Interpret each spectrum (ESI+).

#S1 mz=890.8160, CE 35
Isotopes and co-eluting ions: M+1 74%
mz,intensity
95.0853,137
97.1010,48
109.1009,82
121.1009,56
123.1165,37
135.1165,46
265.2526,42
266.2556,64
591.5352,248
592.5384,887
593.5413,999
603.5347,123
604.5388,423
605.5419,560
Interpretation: [M+NH4]+ of TG 53:2, C56H104O6 (rule-based lipid annotation). RT 781 s.
Peak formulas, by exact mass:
95.0853 = C7H11+
97.1010 = C7H13+
109.1009 = C8H13+
121.1009 = C9H13+
135.1165 = C10H15+
265.2526 = C18H33O+
591.5352 = C38H71O4+
603.5347 = C39H71O4+
604.5388 = C39H72O4+•

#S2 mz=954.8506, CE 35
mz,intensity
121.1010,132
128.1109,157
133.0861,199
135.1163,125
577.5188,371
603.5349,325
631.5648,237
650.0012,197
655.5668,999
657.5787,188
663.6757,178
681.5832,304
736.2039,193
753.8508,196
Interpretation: Level 3: TG 58:5 | C61H108O6 | [M+NH4]+. RT 781 s.
Peak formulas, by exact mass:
121.1010 = C9H13+
135.1163 = C10H15+
577.5188 = C37H69O4+
603.5349 = C39H71O4+
631.5648 = C41H75O4+
655.5668 = C43H75O4+
657.5787 = C43H77O4+
681.5832 = C45H77O4+

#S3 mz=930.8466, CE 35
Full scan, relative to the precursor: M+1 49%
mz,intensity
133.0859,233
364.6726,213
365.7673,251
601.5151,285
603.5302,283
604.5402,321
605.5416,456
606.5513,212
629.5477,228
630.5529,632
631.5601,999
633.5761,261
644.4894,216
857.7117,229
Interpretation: triacylglycerol; TG 56:3; C59H108O6; [M+NH4]+. RT 783 s.
Peak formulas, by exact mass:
601.5151 = C39H69O4+
604.5402 = C39H72O4+•
629.5477 = C41H73O4+

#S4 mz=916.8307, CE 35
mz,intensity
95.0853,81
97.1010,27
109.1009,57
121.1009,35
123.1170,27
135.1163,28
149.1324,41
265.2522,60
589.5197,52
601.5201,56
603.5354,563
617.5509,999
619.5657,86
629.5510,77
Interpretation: triacylglycerol; TG 55:3; C58H106O6; [M+NH4]+. RT 783 s.
Peak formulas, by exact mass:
95.0853 = C7H11+
109.1009 = C8H13+
149.1324 = C11H17+
265.2522 = C18H33O+
589.5197 = C38H69O4+
601.5201 = C39H69O4+
603.5354 = C39H71O4+
617.5509 = C40H73O4+
619.5657 = C40H75O4+
629.5510 = C41H73O4+

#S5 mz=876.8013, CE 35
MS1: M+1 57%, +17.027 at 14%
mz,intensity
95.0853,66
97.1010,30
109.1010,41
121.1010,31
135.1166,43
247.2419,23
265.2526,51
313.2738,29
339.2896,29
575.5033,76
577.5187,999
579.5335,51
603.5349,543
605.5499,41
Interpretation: Lipid: TG 52:2 (C55H102O6, [M+NH4]+). RT 784 s.
Peak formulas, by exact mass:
95.0853 = C7H11+
109.1010 = C8H13+
135.1166 = C10H15+
265.2526 = C18H33O+
575.5033 = C37H67O4+
577.5187 = C37H69O4+
579.5335 = C37H71O4+
603.5349 = C39H71O4+
605.5499 = C39H73O4+

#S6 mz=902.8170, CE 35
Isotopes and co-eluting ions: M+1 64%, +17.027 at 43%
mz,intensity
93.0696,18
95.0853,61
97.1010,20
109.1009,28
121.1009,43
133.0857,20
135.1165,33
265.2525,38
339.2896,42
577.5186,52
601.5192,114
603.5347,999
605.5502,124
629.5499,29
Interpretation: [M+NH4]+ of TG 54:3, C57H104O6 (rule-based lipid annotation). RT 784 s.
Peak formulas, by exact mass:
95.0853 = C7H11+
121.1009 = C9H13+
339.2896 = C21H39O3+
577.5186 = C37H69O4+
601.5192 = C39H69O4+
603.5347 = C39H71O4+
605.5502 = C39H73O4+

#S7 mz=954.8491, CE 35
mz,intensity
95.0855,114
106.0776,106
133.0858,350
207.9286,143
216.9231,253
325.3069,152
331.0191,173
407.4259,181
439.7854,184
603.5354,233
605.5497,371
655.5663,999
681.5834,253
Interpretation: Ion formula probably C61H112NO6+. RT 785 s.
Peak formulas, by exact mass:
95.0855 = C7H11+
106.0776 = C8H10+•
407.4259 = C28H55O+
603.5354 = C39H71O4+
605.5497 = C39H73O4+
655.5663 = C43H75O4+
681.5834 = C45H77O4+

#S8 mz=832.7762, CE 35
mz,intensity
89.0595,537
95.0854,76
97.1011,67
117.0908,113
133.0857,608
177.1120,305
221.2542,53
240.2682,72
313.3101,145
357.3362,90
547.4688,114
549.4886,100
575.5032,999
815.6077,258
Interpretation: C53H102NO5+; most likely C53H98O5 as [M+NH4]+. No structure assigned. Likely class: Glycerolipids. RT 785 s.
Peak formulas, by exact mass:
95.0854 = C7H11+
97.1011 = C7H13+
117.0908 = C6H13O2+
240.2682 = C16H34N+
313.3101 = C20H41O2+
357.3362 = C22H45O3+
547.4688 = C35H63O4+
549.4886 = C35H65O4+
575.5032 = C37H67O4+

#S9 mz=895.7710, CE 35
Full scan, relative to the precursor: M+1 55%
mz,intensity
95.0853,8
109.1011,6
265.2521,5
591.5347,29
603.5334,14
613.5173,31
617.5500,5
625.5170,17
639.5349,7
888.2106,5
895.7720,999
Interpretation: C56H104NaO6+; most likely C56H104O6 as [M+Na]+. No structure assigned. RT 786 s.
Peak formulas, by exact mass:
95.0853 = C7H11+
109.1011 = C8H13+
265.2521 = C18H33O+
591.5347 = C38H71O4+
625.5170 = C39H70NaO4+
895.7720 = C56H104NaO6+ (precursor)

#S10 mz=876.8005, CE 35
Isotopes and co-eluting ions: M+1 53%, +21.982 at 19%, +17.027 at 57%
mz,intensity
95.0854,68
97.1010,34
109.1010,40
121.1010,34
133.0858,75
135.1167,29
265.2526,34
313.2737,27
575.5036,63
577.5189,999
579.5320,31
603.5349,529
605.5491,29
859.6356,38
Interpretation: Level 3: TG 52:2 | C55H102O6 | [M+NH4]+. RT 787 s.
Peak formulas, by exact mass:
95.0854 = C7H11+
575.5036 = C37H67O4+
577.5189 = C37H69O4+
603.5349 = C39H71O4+

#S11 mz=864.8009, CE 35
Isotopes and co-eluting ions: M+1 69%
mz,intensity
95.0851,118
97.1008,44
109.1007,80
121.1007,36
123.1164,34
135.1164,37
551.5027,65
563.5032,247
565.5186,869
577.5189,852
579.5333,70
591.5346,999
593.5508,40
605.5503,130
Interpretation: triacylglycerol; TG 51:1; C54H102O6; [M+NH4]+. RT 787 s.
Peak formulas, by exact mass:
95.0851 = C7H11+
97.1008 = C7H13+
109.1007 = C8H13+
551.5027 = C35H67O4+
563.5032 = C36H67O4+
565.5186 = C36H69O4+
577.5189 = C37H69O4+
579.5333 = C37H71O4+
591.5346 = C38H71O4+
605.5503 = C39H73O4+

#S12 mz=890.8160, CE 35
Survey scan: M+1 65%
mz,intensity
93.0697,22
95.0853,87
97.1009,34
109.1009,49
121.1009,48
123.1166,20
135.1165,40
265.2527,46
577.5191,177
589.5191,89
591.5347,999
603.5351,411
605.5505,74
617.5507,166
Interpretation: Lipid: TG 53:2 (C56H104O6, [M+NH4]+). RT 787 s.
Peak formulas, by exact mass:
95.0853 = C7H11+
109.1009 = C8H13+
121.1009 = C9H13+
265.2527 = C18H33O+
577.5191 = C37H69O4+
589.5191 = C38H69O4+
591.5347 = C38H71O4+
603.5351 = C39H71O4+
605.5505 = C39H73O4+
617.5507 = C40H73O4+

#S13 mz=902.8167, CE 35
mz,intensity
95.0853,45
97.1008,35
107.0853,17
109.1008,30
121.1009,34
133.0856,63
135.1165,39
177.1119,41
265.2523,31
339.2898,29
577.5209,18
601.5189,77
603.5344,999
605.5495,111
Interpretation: C57H108NO6+; most likely C57H104O6 as [M+NH4]+. No structure assigned. RT 788 s.
Peak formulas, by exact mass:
95.0853 = C7H11+
601.5189 = C39H69O4+
603.5344 = C39H71O4+
605.5495 = C39H73O4+

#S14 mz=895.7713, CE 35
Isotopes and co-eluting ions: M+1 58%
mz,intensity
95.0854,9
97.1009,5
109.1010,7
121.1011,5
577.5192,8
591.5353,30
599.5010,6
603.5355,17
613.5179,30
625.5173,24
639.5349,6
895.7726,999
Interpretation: C56H104NaO6+; most likely C56H104O6 as [M+Na]+. No structure assigned. Likely class: Glycerolipids. RT 789 s.
Peak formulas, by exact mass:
95.0854 = C7H11+
97.1009 = C7H13+
109.1010 = C8H13+
121.1011 = C9H13+
577.5192 = C37H69O4+
591.5353 = C38H71O4+
603.5355 = C39H71O4+
625.5173 = C39H70NaO4+
895.7726 = C56H104NaO6+ (precursor)

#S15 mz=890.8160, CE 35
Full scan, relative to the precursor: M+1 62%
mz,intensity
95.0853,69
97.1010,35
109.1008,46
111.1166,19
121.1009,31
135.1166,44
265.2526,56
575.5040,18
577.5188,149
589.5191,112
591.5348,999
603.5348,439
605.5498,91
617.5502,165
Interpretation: triacylglycerol; TG 53:2; C56H104O6; [M+NH4]+. Only the total of carbons and double bonds is known. RT 790 s.
Peak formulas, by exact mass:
95.0853 = C7H11+
109.1008 = C8H13+
135.1166 = C10H15+
265.2526 = C18H33O+
577.5188 = C37H69O4+
589.5191 = C38H69O4+
591.5348 = C38H71O4+
603.5348 = C39H71O4+
605.5498 = C39H73O4+
617.5502 = C40H73O4+

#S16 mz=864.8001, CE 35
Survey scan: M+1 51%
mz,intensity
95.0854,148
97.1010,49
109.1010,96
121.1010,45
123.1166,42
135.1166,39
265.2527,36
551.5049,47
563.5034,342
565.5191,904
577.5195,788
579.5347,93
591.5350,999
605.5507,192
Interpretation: Lipid: TG 51:1 (C54H102O6, [M+NH4]+). RT 790 s.
Peak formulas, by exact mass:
95.0854 = C7H11+
97.1010 = C7H13+
109.1010 = C8H13+
121.1010 = C9H13+
123.1166 = C9H15+
551.5049 = C35H67O4+
563.5034 = C36H67O4+
565.5191 = C36H69O4+
577.5195 = C37H69O4+
579.5347 = C37H71O4+
591.5350 = C38H71O4+
605.5507 = C39H73O4+

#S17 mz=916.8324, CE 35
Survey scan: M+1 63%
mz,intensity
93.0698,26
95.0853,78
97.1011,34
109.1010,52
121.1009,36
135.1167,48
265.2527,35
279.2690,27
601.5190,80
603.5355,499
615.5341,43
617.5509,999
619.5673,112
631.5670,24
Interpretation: Level 3: TG 55:3 | C58H106O6 | [M+NH4]+. RT 792 s.
Peak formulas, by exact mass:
95.0853 = C7H11+
109.1010 = C8H13+
135.1167 = C10H15+
601.5190 = C39H69O4+
603.5355 = C39H71O4+
615.5341 = C40H71O4+
617.5509 = C40H73O4+
619.5673 = C40H75O4+

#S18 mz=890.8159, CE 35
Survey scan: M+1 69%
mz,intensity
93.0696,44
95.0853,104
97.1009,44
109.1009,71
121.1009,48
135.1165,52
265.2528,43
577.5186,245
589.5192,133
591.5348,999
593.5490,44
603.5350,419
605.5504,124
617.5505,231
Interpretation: Level 3: TG 53:2 | C56H104O6 | [M+NH4]+. Only the total of carbons and double bonds is known. RT 793 s.
Peak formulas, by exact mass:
93.0696 = C7H9+
95.0853 = C7H11+
97.1009 = C7H13+
109.1009 = C8H13+
121.1009 = C9H13+
135.1165 = C10H15+
265.2528 = C18H33O+
577.5186 = C37H69O4+
589.5192 = C38H69O4+
591.5348 = C38H71O4+
593.5490 = C38H73O4+
603.5350 = C39H71O4+
605.5504 = C39H73O4+
617.5505 = C40H73O4+

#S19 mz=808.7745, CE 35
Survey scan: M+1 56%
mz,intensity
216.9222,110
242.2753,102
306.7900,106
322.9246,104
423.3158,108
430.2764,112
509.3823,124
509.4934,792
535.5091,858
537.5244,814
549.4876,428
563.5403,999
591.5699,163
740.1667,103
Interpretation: C51H102NO5+; most likely C51H98O5 as [M+NH4]+. No structure assigned. RT 794 s.
Peak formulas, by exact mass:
509.4934 = C33H65O3+
535.5091 = C35H67O3+
537.5244 = C35H69O3+
563.5403 = C37H71O3+
591.5699 = C39H75O3+

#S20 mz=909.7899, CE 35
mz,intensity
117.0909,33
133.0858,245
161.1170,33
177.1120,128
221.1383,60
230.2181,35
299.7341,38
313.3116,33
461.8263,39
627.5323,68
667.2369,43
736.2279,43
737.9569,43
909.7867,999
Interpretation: Ion formula probably C57H106NaO6+. RT 795 s.
Peak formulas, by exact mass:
117.0909 = C6H13O2+
161.1170 = C8H17O3+
909.7867 = C57H106NaO6+ (precursor)

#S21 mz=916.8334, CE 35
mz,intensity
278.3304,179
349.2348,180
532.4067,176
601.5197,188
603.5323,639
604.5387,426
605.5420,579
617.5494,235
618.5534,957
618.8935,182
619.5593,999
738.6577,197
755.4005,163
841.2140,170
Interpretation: [M+NH4]+ of TG 55:3, C58H106O6 (rule-based lipid annotation). RT 795 s.
Peak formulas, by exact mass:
601.5197 = C39H69O4+
603.5323 = C39H71O4+
604.5387 = C39H72O4+•
617.5494 = C40H73O4+
738.6577 = C45H88NO6+

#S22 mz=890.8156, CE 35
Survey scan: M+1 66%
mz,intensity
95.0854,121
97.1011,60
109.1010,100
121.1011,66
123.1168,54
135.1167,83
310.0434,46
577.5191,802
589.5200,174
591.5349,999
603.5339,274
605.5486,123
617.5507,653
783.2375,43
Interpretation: triacylglycerol; TG 53:2; C56H104O6; [M+NH4]+. RT 796 s.
Peak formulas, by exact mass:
95.0854 = C7H11+
97.1011 = C7H13+
109.1010 = C8H13+
121.1011 = C9H13+
123.1168 = C9H15+
135.1167 = C10H15+
577.5191 = C37H69O4+
589.5200 = C38H69O4+
591.5349 = C38H71O4+
603.5339 = C39H71O4+
605.5486 = C39H73O4+
617.5507 = C40H73O4+

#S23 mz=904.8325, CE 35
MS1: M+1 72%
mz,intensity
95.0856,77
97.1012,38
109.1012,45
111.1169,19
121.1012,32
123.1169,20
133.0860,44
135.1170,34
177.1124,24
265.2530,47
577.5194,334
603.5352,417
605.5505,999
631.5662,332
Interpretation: triacylglycerol; TG 54:2; C57H106O6; [M+NH4]+. Only the total of carbons and double bonds is known. RT 798 s.
Peak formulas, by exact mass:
95.0856 = C7H11+
109.1012 = C8H13+
265.2530 = C18H33O+
577.5194 = C37H69O4+
603.5352 = C39H71O4+
605.5505 = C39H73O4+
631.5662 = C41H75O4+

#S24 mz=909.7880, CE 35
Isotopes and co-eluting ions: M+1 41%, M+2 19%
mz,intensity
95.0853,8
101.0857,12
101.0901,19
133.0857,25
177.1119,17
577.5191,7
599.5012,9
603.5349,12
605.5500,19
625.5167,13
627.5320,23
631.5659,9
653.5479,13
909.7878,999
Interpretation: C57H106NaO6+; most likely C57H106O6 as [M+Na]+. No structure assigned. RT 798 s.
Peak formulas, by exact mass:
95.0853 = C7H11+
577.5191 = C37H69O4+
603.5349 = C39H71O4+
605.5500 = C39H73O4+
625.5167 = C39H70NaO4+
631.5659 = C41H75O4+
653.5479 = C41H74NaO4+
909.7878 = C57H106NaO6+ (precursor)

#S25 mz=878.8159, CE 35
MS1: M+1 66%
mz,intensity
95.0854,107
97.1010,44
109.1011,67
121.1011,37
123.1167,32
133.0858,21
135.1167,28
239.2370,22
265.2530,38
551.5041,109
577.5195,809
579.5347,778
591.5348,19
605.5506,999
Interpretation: Level 3: TG 52:1 | C55H104O6 | [M+NH4]+. RT 799 s.
Peak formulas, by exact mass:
95.0854 = C7H11+
97.1010 = C7H13+
109.1011 = C8H13+
551.5041 = C35H67O4+
577.5195 = C37H69O4+
579.5347 = C37H71O4+
605.5506 = C39H73O4+

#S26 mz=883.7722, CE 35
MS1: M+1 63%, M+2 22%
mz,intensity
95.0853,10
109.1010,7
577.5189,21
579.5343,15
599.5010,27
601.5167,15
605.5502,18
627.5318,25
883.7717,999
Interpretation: C55H104NaO6+; most likely C55H104O6 as [M+Na]+. No structure assigned. Likely class: Glycerolipids. RT 800 s.
Peak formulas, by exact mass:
95.0853 = C7H11+
109.1010 = C8H13+
577.5189 = C37H69O4+
579.5343 = C37H71O4+
599.5010 = C37H68NaO4+
605.5502 = C39H73O4+
627.5318 = C39H72NaO4+
883.7717 = C55H104NaO6+ (precursor)

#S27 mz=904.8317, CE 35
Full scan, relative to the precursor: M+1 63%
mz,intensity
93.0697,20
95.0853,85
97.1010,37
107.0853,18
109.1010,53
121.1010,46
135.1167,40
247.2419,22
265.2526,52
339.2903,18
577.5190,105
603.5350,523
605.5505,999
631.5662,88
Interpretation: Level 3: TG 54:2 | C57H106O6 | [M+NH4]+. RT 801 s.
Peak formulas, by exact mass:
95.0853 = C7H11+
109.1010 = C8H13+
121.1010 = C9H13+
135.1167 = C10H15+
265.2526 = C18H33O+
577.5190 = C37H69O4+
603.5350 = C39H71O4+
605.5505 = C39H73O4+
631.5662 = C41H75O4+

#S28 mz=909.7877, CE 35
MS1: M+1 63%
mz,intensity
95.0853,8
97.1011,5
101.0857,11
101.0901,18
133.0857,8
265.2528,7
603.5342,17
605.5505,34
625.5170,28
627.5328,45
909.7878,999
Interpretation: C57H106NaO6+; most likely C57H106O6 as [M+Na]+. No structure assigned. RT 804 s.
Peak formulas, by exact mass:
95.0853 = C7H11+
97.1011 = C7H13+
265.2528 = C18H33O+
605.5505 = C39H73O4+
625.5170 = C39H70NaO4+
909.7878 = C57H106NaO6+ (precursor)

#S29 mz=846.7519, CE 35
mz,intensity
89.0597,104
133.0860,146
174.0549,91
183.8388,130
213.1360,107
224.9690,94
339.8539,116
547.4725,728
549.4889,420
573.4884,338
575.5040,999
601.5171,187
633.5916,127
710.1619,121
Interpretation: [M+NH4]+ of TG 50:3, C53H96O6 (rule-based lipid annotation). RT 804 s.
Peak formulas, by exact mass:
174.0549 = C10H8NO2+
547.4725 = C35H63O4+
549.4889 = C35H65O4+
573.4884 = C37H65O4+
575.5040 = C37H67O4+
601.5171 = C39H69O4+

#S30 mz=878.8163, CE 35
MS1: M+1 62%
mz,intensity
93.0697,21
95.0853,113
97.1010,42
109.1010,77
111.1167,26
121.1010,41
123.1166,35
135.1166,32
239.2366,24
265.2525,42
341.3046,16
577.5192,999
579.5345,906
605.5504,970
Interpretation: [M+NH4]+ of TG 52:1, C55H104O6 (rule-based lipid annotation). RT 805 s.
Peak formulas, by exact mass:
95.0853 = C7H11+
97.1010 = C7H13+
109.1010 = C8H13+
121.1010 = C9H13+
265.2525 = C18H33O+
577.5192 = C37H69O4+
579.5345 = C37H71O4+
605.5504 = C39H73O4+

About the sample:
Organism: Homo sapiens
Instrument: Obitrap ID-X Tribrid
This injection: time: 2-10 days (fresh, pre-placement); clinical group: deceased body donor; decomposition stage: Fresh; material: tibial bone; method: reversed-phase C18, positive ESI, lipidomics
Data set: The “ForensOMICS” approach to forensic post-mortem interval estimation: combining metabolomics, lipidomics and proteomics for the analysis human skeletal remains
